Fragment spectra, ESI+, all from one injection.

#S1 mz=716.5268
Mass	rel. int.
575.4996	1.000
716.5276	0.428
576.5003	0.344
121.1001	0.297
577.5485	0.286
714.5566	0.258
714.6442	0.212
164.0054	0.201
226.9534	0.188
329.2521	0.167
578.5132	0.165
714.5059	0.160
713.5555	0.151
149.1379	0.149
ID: Level 3: PE 34:2 | C39H74NO8P | [M+H]+. Retention time: 802 s.

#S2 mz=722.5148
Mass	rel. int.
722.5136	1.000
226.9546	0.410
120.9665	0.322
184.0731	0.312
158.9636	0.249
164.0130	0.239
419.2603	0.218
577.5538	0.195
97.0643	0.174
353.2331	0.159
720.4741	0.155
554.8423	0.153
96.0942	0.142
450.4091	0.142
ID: Formula only (level 4): ion C41H73NO7P+; adduct uncertain. Retention time: 871 s.

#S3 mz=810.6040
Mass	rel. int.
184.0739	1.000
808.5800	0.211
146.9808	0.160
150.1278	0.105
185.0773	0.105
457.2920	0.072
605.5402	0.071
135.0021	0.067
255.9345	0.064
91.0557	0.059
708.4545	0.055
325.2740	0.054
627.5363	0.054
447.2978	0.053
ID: The ion is C44H86NNaO8P+. Class: Glycerophospholipids. This ion alone may not settle the call. (p = 0.96). Retention time: 791 s.

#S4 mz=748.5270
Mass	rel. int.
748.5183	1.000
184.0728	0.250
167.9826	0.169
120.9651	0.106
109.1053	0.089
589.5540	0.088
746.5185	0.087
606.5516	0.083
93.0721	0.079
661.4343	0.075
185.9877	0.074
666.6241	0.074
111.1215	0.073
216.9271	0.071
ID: Level 4: C43H75NO7P+. Retention time: 806 s.

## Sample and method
Organism or sample type: Veillonella oral taxon 158
Mass spectrometer: maXis
Preparation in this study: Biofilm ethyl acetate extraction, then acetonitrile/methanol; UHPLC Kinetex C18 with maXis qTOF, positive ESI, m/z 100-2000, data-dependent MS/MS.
Run details: material: biofilm extract
Data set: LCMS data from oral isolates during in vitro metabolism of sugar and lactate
